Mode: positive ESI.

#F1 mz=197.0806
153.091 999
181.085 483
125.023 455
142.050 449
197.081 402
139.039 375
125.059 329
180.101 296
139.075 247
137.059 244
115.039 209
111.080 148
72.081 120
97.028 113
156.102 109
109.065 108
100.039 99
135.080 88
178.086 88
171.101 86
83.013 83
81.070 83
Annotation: Composition C10H13O4+; not identified further. (p = 0.99). Retention time: 85 s.
Assigned peaks: 81.070 C6H9+; 83.013 C4H3O2+; 97.028 C5H5O2+; 109.065 C7H9O+ (C3H4O3 lost); 111.080 C7H11O+ (C3H2O3 lost); 115.039 C5H7O3+ (C5H6O lost); 125.023 C6H5O3+ (C4H8O lost); 125.059 C7H9O2+ (C3H4O2 lost); 135.080 C9H11O+ (CH2O3 lost); 137.059 C8H9O2+ (C2H4O2 lost); 139.039 C7H7O3+ (C3H6O lost); 139.075 C8H11O2+ (C2H2O2 lost); 153.091 C9H13O2+ (CO2 lost); 197.081 precursor

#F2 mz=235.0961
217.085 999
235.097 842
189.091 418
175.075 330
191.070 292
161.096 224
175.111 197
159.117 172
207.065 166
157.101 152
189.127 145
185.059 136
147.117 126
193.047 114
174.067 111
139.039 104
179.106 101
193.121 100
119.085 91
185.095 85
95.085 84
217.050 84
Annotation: Likely formula C13H14O4 ([M+H]+, ion C13H15O4+). (p = 0.81). Retention time: 69 s.
Assigned peaks: 95.085 C7H11+; 119.085 C9H11+; 139.039 C7H7O3+ (C6H8O lost); 147.117 C11H15+ (C2O4 lost); 157.101 C12H13+ (CH2O4 lost); 161.096 C11H13O+ (C2H2O3 lost); 174.067 C11H10O2+•; 175.075 C11H11O2+ (C2H4O2 lost); 179.106 C11H15O2+ (C2O2 lost); 185.059 C12H9O2+ (CH6O2 lost); 189.091 C12H13O2+ (CH2O2 lost); 191.070 C11H11O3+ (C2H4O lost); 207.065 C11H11O4+ (C2H4 lost); 217.085 C13H13O3+ (H2O lost); 235.097 precursor

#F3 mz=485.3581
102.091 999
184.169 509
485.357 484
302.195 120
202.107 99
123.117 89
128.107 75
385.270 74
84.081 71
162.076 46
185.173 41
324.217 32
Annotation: Likely formula C26H48N2O6 ([M+H]+, ion C26H49N2O6+). (p = 0.98). Retention time: 56 s.
Assigned peaks: 84.081 C5H10N+; 102.091 C5H12NO+; 123.117 C9H15+; 128.107 C7H14NO+; 162.076 C6H12NO4+; 184.169 C11H22NO+; 202.107 C9H16NO4+; 302.195 C15H28NO5+; 385.270 C20H37N2O5+; 485.357 precursor
Possible structures for C26H48N2O6 [M+H]+ (probability): CC1(C)CC(OC(=O)CCC(=O)OC2CC(C)(C)N(CCO)C(C)(C)C2)CC(C)(C)N1CCO (0.49); CCON1C(C)(C)CC(OC(=O)CCC(=O)OC2CC(C)(C)N(OCC)C(C)(C)C2)CC1(C)C (0.05); not listed (0.46)

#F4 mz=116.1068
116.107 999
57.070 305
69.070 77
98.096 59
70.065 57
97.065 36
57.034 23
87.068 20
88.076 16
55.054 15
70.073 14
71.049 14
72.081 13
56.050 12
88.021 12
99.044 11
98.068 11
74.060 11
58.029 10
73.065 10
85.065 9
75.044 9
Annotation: Composition C6H14NO+; not identified further. (p = 1.00). Retention time: 61 s.
Assigned peaks: 55.054 C4H7+ (C2H7NO lost); 56.050 C3H6N+ (C3H8O lost); 57.034 C3H5O+ (C3H9N lost); 57.070 C4H9+ (C2H5NO lost); 69.070 C5H9+ (CH5NO lost); 70.065 C4H8N+ (C2H6O lost); 71.049 C4H7O+ (C2H7N lost); 72.081 C4H10N+ (C2H4O lost); 88.076 C4H10NO+ (C2H4 lost); 98.096 C6H12N+ (H2O lost); 116.107 precursor

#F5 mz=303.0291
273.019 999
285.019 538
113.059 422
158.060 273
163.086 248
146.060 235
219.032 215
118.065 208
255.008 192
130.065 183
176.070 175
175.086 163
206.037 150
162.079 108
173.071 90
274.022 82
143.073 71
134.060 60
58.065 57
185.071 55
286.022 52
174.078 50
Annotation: Likely formula C12H12Cl2N2O3 ([M+H]+, ion C12H13Cl2N2O3+). (p = 0.92). Retention time: 69 s.
Assigned peaks: 58.065 C3H8N+; 113.059 C6H9O2+; 118.065 C8H8N+; 130.065 C9H8N+; 134.060 C8H8NO+; 146.060 C9H8NO+; 158.060 C10H8NO+; 162.079 C9H10N2O+•; 163.086 C9H11N2O+; 173.071 C10H9N2O+; 175.086 C10H11N2O+; 176.070 C10H10NO2+; 185.071 C11H9N2O+; 206.037 C11H9ClNO+ (CH4ClNO2 lost); 219.032 C11H8ClN2O+ (CH5ClO2 lost); 255.008 C11H9Cl2N2O+ (CH4O2 lost); 273.019 C11H11Cl2N2O2+ (CH2O lost); 285.019 C12H11Cl2N2O2+ (H2O lost)

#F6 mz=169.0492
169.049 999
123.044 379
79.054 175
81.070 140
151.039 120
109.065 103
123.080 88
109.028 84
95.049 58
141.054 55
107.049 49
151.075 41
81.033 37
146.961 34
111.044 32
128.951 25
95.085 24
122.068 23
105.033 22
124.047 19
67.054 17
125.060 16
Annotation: Composition C8H9O4+; not identified further. (p = 1.00). Retention time: 98 s.
Assigned peaks: 67.054 C5H7+; 79.054 C6H7+ (C2H2O4 lost); 81.033 C5H5O+ (C3H4O3 lost); 81.070 C6H9+ (C2O4 lost); 95.049 C6H7O+ (C2H2O3 lost); 105.033 C7H5O+ (CH2O2 + H2O lost); 107.049 C7H7O+ (CH2O3 lost); 109.028 C6H5O2+ (C2H4O2 lost); 111.044 C6H7O2+ (C2H2O2 lost); 123.044 C7H7O2+ (CH2O2 lost); 125.060 C7H9O2+ (CO2 lost); 141.054 C7H9O3+ (CO lost); 151.039 C8H7O3+ (H2O lost); 169.049 precursor

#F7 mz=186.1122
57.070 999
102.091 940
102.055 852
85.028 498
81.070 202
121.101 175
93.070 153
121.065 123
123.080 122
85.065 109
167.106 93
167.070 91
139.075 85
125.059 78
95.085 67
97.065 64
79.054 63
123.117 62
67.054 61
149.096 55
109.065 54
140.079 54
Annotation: Composition C9H16NO3+; not identified further. (p = 0.99). Retention time: 96 s.
Assigned peaks: 57.070 C4H9+; 67.054 C5H7+; 79.054 C6H7+; 81.070 C6H9+; 85.028 C4H5O2+; 85.065 C5H9O+; 93.070 C7H9+ (C2H7NO3 lost); 95.085 C7H11+ (C2H5NO3 lost); 97.065 C6H9O+ (C3H7NO2 lost); 102.055 C4H8NO2+ (C5H8O lost); 102.091 C5H12NO+ (C4H4O2 lost); 109.065 C7H9O+ (C2H7NO2 lost); 121.065 C8H9O+ (CH7NO2 lost); 123.080 C8H11O+ (CH5NO2 lost); 125.059 C7H9O2+ (C2H7NO lost); 139.075 C8H11O2+ (CH5NO lost)

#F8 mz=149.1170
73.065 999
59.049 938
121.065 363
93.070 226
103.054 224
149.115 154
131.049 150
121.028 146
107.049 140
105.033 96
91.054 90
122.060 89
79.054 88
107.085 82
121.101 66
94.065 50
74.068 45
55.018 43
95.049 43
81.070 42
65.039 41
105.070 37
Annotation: Likely formula C7H16O3 ([M+H]+, ion C7H17O3+). (p = 0.93). Retention time: 88 s.
Assigned peaks: 55.018 C3H3O+ (C4H14O2 lost); 59.049 C3H7O+ (C4H10O2 lost); 65.039 C5H5+ (C2H12O3 lost); 73.065 C4H9O+ (C3H8O2 lost); 79.054 C6H7+ (CH10O3 lost); 81.070 C6H9+ (CH8O3 lost)

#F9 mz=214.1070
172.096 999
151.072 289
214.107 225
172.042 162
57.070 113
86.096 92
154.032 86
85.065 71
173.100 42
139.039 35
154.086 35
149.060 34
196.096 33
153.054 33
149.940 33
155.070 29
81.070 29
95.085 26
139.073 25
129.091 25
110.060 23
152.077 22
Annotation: Composition C10H16NO4+; not identified further. (p = 1.00). Retention time: 88 s.
Assigned peaks: 57.070 C4H9+; 85.065 C5H9O+; 86.096 C5H12N+; 172.096 C8H14NO3+ (C2H2O lost); 214.107 precursor

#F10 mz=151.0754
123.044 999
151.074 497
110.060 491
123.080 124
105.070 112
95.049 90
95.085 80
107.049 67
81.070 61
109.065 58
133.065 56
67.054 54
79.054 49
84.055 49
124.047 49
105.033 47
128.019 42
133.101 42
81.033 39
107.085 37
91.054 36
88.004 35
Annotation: Composition C9H11O2+; not identified further. (p = 0.94). Retention time: 66 s.
Assigned peaks: 67.054 C5H7+ (C4H4O2 lost); 79.054 C6H7+ (C3H4O2 lost); 81.070 C6H9+ (C3H2O2 lost); 95.049 C6H7O+ (C3H4O lost); 95.085 C7H11+ (C2O2 lost); 105.033 C7H5O+ (C2H6O lost); 105.070 C8H9+ (CH2O2 lost); 107.049 C7H7O+ (C2H4O lost); 109.065 C7H9O+ (C2H2O lost); 123.044 C7H7O2+ (C2H4 lost); 123.080 C8H11O+ (CO lost); 133.065 C9H9O+ (H2O lost); 151.074 precursor

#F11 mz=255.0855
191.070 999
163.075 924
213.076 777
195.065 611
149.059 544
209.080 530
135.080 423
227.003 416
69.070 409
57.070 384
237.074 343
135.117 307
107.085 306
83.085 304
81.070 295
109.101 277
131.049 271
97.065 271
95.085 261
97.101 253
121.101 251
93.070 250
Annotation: Likely formula C12H14O6 ([M+H]+, ion C12H15O6+). (p = 0.95). Retention time: 63 s.
Assigned peaks: 57.070 C4H9+; 69.070 C5H9+; 81.070 C6H9+; 83.085 C6H11+; 93.070 C7H9+; 95.085 C7H11+; 97.065 C6H9O+; 107.085 C8H11+; 109.101 C8H13+; 121.101 C9H13+; 131.049 C9H7O+; 135.080 C9H11O+; 149.059 C9H9O2+; 163.075 C10H11O2+ (C2H4O4 lost); 191.070 C11H11O3+ (CH2O2 + H2O lost); 195.065 C10H11O4+ (C2H4O2 lost); 209.080 C11H13O4+ (CH2O2 lost); 213.076 C10H13O5+ (C2H2O lost)

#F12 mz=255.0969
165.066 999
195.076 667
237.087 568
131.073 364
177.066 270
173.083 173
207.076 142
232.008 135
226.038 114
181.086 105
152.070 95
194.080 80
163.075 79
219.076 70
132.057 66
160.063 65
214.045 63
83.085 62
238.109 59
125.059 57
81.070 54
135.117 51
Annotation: Composition C11H15N2O5+; not identified further. (p = 1.00). Retention time: 82 s.
Assigned peaks: 81.070 C6H9+; 83.085 C6H11+; 125.059 C7H9O2+; 131.073 C9H9N+•; 135.117 C10H15+; 152.070 C8H10NO2+; 163.075 C10H11O2+ (CH4N2O3 lost); 165.066 C8H9N2O2+ (C3H6O3 lost); 177.066 C9H9N2O2+ (C2H6O3 lost); 181.086 C10H13O3+ (CH2N2O2 lost); 194.080 C10H12NO3+ (CH3NO2 lost); 195.076 C9H11N2O3+ (C2H4O2 lost); 207.076 C10H11N2O3+ (CH4O2 lost); 219.076 C11H11N2O3+ (2 H2O lost); 237.087 C11H13N2O4+ (H2O lost)

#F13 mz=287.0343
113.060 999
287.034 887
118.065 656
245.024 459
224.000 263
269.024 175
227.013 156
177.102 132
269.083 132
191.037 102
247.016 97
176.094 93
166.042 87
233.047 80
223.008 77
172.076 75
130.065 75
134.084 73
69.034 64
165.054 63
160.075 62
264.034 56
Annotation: Ion formula probably C12H13Cl2N2O2+. (p = 0.82). Retention time: 92 s.
Assigned peaks: 69.034 C4H5O+; 113.060 C6H9O2+; 118.065 C8H8N+; 130.065 C9H8N+; 160.075 C10H10NO+; 166.042 C9H9ClN+; 172.076 C11H10NO+; 177.102 C10H13N2O+; 191.037 C10H8ClN2+ (C2H5ClO2 lost); 227.013 C10H9Cl2N2+ (C2H4O2 lost); 233.047 C12H10ClN2O+ (H3ClO lost); 245.024 C10H11Cl2N2O+ (C2H2O lost); 269.024 C12H11Cl2N2O+ (H2O lost); 287.034 precursor

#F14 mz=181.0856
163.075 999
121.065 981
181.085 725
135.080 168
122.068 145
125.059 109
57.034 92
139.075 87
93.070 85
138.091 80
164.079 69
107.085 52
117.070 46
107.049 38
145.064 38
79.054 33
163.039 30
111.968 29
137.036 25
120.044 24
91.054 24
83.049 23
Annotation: Composition C10H13O3+; not identified further. (p = 1.00). Retention time: 85 s.
Assigned peaks: 57.034 C3H5O+; 93.070 C7H9+ (C3H4O3 lost); 107.085 C8H11+ (C2H2O3 lost); 117.070 C9H9+ (CH2O2 + H2O lost); 121.065 C8H9O+ (C2H4O2 lost); 125.059 C7H9O2+ (C3H4O lost); 135.080 C9H11O+ (CH2O2 lost); 139.075 C8H11O2+ (C2H2O lost); 163.075 C10H11O2+ (H2O lost); 181.085 precursor

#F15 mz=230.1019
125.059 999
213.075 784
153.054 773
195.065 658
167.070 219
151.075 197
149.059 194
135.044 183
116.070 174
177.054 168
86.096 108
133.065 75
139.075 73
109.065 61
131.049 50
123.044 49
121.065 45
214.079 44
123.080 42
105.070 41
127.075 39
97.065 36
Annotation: Composition C10H16NO5+; not identified further. (p = 1.00). Retention time: 56 s.
Assigned peaks: 105.070 C8H9+; 109.065 C7H9O+; 121.065 C8H9O+; 123.044 C7H7O2+; 123.080 C8H11O+; 125.059 C7H9O2+; 131.049 C9H7O+ (CH9NO4 lost); 133.065 C9H9O+ (CH7NO4 lost); 135.044 C8H7O2+ (C2H9NO3 lost); 139.075 C8H11O2+ (C2H5NO3 lost); 149.059 C9H9O2+ (CH7NO3 lost); 151.075 C9H11O2+ (CH5NO3 lost); 153.054 C8H9O3+ (C2H7NO2 lost); 167.070 C9H11O3+ (CH5NO2 lost); 177.054 C10H9O3+ (2 H2O + NH3 lost); 195.065 C10H11O4+ (H2O + NH3 lost); 213.075 C10H13O5+ (NH3 lost)

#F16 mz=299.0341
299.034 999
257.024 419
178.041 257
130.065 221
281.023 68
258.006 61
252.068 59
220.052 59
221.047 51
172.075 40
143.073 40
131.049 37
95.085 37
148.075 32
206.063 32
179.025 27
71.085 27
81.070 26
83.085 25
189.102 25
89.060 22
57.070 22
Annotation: Composition C13H13Cl2N2O2+; not identified further. (p = 0.93). Retention time: 94 s.
Assigned peaks: 57.070 C4H9+; 71.085 C5H11+; 81.070 C6H9+; 83.085 C6H11+; 95.085 C7H11+; 130.065 C9H8N+; 131.049 C9H7O+; 148.075 C9H10NO+; 172.075 C11H10NO+; 178.041 C10H9ClN+; 179.025 C10H8ClO+; 189.102 C11H13N2O+; 220.052 C12H11ClNO+ (CH2ClNO lost); 221.047 C11H10ClN2O+ (C2H3ClO lost); 257.024 C11H11Cl2N2O+ (C2H2O lost); 281.023 C13H11Cl2N2O+ (H2O lost); 299.034 precursor

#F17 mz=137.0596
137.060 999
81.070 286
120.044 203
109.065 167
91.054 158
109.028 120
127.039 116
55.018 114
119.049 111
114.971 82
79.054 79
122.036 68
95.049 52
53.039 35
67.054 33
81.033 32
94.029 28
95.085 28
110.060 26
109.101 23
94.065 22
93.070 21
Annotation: Composition C8H9O2+; not identified further. (p = 1.00). Retention time: 59 s.
Assigned peaks: 53.039 C4H5+ (C4H4O2 lost); 55.018 C3H3O+ (C5H6O lost); 67.054 C5H7+ (C3H2O2 lost); 79.054 C6H7+ (C2H2O2 lost); 81.033 C5H5O+ (C3H4O lost); 81.070 C6H9+ (C2O2 lost); 91.054 C7H7+ (CH2O2 lost); 93.070 C7H9+ (CO2 lost); 95.049 C6H7O+ (C2H2O lost); 109.028 C6H5O2+ (C2H4 lost); 109.065 C7H9O+ (CO lost); 119.049 C8H7O+ (H2O lost); 122.036 C7H6O2+•; 137.060 precursor
Possible structures for C8H10O3 [M+H-H2O]+ (probability): Hydroxytyrosol, OCCc1ccc(O)c(O)c1 (0.12); not listed (0.88)

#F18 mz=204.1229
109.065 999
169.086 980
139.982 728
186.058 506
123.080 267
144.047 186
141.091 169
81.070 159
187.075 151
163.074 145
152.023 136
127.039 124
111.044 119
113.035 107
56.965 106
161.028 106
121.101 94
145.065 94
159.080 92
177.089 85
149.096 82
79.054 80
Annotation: Likely formula C9H14O4 ([M+NH4]+, ion C9H18NO4+). (p = 0.94). Retention time: 73 s.
Assigned peaks: 79.054 C6H7+; 81.070 C6H9+; 109.065 C7H9O+ (C2H9NO3 lost); 111.044 C6H7O2+ (C3H11NO2 lost); 123.080 C8H11O+ (CH7NO3 lost); 127.039 C6H7O3+ (C3H11NO lost); 141.091 C8H13O2+ (CH5NO2 lost); 169.086 C9H13O3+ (H2O + NH3 lost)
Possible structures for C9H14O4 [M+NH4]+ (probability): 1,1-Cyclopentanediacetic acid, O=C(O)CC1(CC(=O)O)CCCC1 (0.13); not listed (0.87)

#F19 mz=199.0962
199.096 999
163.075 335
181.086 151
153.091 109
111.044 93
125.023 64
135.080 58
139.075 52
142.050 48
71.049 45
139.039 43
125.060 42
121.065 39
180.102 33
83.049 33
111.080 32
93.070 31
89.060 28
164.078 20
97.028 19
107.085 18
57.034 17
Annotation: Likely formula C10H14O4 ([M+H]+, ion C10H15O4+). (p = 0.93). Retention time: 73 s.
Assigned peaks: 57.034 C3H5O+; 71.049 C4H7O+; 83.049 C5H7O+; 89.060 C4H9O2+; 93.070 C7H9+; 97.028 C5H5O2+; 107.085 C8H11+ (C2H4O4 lost); 111.044 C6H7O2+ (C4H8O2 lost); 111.080 C7H11O+ (C3H4O3 lost); 121.065 C8H9O+ (C2H6O3 lost); 125.023 C6H5O3+ (C4H10O lost); 125.060 C7H9O2+ (C3H6O2 lost); 135.080 C9H11O+ (CH2O2 + H2O lost); 139.039 C7H7O3+ (C3H8O lost); 139.075 C8H11O2+ (C2H4O2 lost); 153.091 C9H13O2+ (CH2O2 lost); 163.075 C10H11O2+ (2 H2O lost); 181.086 C10H13O3+ (H2O lost); 199.096 precursor

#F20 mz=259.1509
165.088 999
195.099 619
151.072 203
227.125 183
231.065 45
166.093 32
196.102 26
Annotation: Likely formula C9H18N6O3 ([M+H]+, ion C9H19N6O3+). (p = 0.97). Retention time: 77 s.
Assigned peaks: 165.088 C6H9N6+ (C3H10O3 lost); 195.099 C7H11N6O+ (C2H8O2 lost); 227.125 C8H15N6O2+ (CH4O lost)
Possible structures for C9H18N6O3 [M+H]+ (probability): COCNc1nc(NCOC)nc(NCOC)n1 (0.45); COCNc1nc(N)nc(N(COC)COC)n1 (0.24); not listed (0.31)

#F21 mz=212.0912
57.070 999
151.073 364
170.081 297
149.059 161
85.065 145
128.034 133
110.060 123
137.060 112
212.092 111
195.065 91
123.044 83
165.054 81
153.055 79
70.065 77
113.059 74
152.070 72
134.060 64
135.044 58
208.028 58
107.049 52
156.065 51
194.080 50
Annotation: Composition C10H14NO4+; not identified further. (p = 1.00). Retention time: 77 s.
Assigned peaks: 57.070 C4H9+; 70.065 C4H8N+; 85.065 C5H9O+; 107.049 C7H7O+; 110.060 C6H8NO+; 113.059 C6H9O2+ (C4H5NO2 lost); 123.044 C7H7O2+ (C3H7NO2 lost); 128.034 C5H6NO3+ (C5H8O lost); 134.060 C8H8NO+ (C2H6O3 lost); 135.044 C8H7O2+ (C2H7NO2 lost); 137.060 C8H9O2+ (C2H5NO2 lost); 149.059 C9H9O2+ (CH5NO2 lost); 152.070 C8H10NO2+ (C2H4O2 lost); 153.055 C8H9O3+ (C2H5NO lost); 156.065 C7H10NO3+ (C3H4O lost); 165.054 C9H9O3+ (CH5NO lost); 170.081 C8H12NO3+ (C2H2O lost); 194.080 C10H12NO3+ (H2O lost); 195.065 C10H11O4+ (NH3 lost); 212.092 precursor

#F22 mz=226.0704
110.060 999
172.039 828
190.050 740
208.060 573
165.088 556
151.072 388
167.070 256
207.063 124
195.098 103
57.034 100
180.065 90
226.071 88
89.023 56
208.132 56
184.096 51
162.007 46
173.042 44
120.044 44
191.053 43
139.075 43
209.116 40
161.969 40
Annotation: Likely formula C10H11NO5 ([M+H]+, ion C10H12NO5+). (p = 0.98). Retention time: 98 s.
Assigned peaks: 57.034 C3H5O+; 89.023 C3H5O3+; 110.060 C6H8NO+; 120.044 C7H6NO+; 139.075 C8H11O2+ (C2HNO3 lost); 167.070 C9H11O3+ (CHNO2 lost); 172.039 C10H6NO2+ (3 H2O lost); 180.065 C9H10NO3+ (CH2O2 lost); 190.050 C10H8NO3+ (2 H2O lost); 208.060 C10H10NO4+ (H2O lost); 226.071 precursor
Possible structures for C10H11NO5 [M+H]+ (probability): O=C(O)CC(O)C(=O)Nc1ccccc1O (in silico) (0.07); O=C(CC(O)C(=O)O)Nc1ccccc1O (in silico) (0.03); not listed (0.90)

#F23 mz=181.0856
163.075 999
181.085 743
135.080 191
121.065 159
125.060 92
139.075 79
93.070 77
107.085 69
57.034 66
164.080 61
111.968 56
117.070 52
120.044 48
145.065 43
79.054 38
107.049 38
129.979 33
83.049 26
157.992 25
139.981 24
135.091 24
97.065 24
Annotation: Composition C10H13O3+; not identified further. (p = 1.00). Retention time: 64 s.
Assigned peaks: 57.034 C3H5O+; 93.070 C7H9+ (C3H4O3 lost); 107.085 C8H11+ (C2H2O3 lost); 117.070 C9H9+ (CH2O2 + H2O lost); 121.065 C8H9O+ (C2H4O2 lost); 125.060 C7H9O2+ (C3H4O lost); 135.080 C9H11O+ (CH2O2 lost); 139.075 C8H11O2+ (C2H2O lost); 145.065 C10H9O+ (2 H2O lost); 163.075 C10H11O2+ (H2O lost); 181.085 precursor

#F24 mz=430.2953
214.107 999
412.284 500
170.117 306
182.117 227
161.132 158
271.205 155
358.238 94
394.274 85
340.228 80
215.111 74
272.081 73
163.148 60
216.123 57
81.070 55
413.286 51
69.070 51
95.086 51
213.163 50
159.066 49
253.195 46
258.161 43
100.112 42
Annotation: C26H39NO4, [M+H]+: CCC(C)c1c(O)c(C(=O)C2C3C(C)CC(C)CC3C=CC2C2(C)OC2C)c(O)n1C or an isomer (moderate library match). Retention time: 64 s.
Assigned peaks: 69.070 C5H9+; 81.070 C6H9+; 95.086 C7H11+; 100.112 C6H14N+; 161.132 C12H17+; 163.148 C12H19+; 170.117 C9H16NO2+; 182.117 C10H16NO2+; 213.163 C16H21+; 214.107 C10H16NO4+; 340.228 C22H30NO2+ (C4H10O2 lost); 358.238 C22H32NO3+ (C4H8O lost); 394.274 C26H36NO2+ (2 H2O lost); 412.284 C26H38NO3+ (H2O lost)

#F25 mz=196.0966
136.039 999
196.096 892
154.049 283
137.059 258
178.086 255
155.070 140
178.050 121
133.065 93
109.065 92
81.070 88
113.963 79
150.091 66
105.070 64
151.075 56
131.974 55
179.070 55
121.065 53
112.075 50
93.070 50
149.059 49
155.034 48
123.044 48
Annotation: Composition C10H14NO3+; not identified further. (p = 0.99). Retention time: 67 s.
Assigned peaks: 81.070 C6H9+; 93.070 C7H9+; 105.070 C8H9+ (C2H5NO3 lost); 109.065 C7H9O+ (C3H5NO2 lost); 112.075 C6H10NO+ (C4H4O2 lost); 121.065 C8H9O+ (C2H5NO2 lost); 123.044 C7H7O2+ (C3H7NO lost); 133.065 C9H9O+ (CH5NO2 lost); 136.039 C7H6NO2+ (C3H8O lost); 137.059 C8H9O2+ (C2H5NO lost); 149.059 C9H9O2+ (CH5NO lost); 150.091 C9H12NO+ (CH2O2 lost); 151.075 C9H11O2+ (CH3NO lost); 154.049 C7H8NO3+ (C3H6 lost); 155.070 C8H11O3+ (C2H3N lost); 178.086 C10H12NO2+ (H2O lost); 179.070 C10H11O3+ (NH3 lost); 196.096 precursor

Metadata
Sample origin: Alternaria
MS platform: Q Exactive
Time: 3 weeks
Material: fungal culture extract
Method: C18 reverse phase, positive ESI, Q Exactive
Extract: ethyl acetate
Project: Chemical and Genetic Fungal Diversity
Tags: LCMS, ALTERNARIA
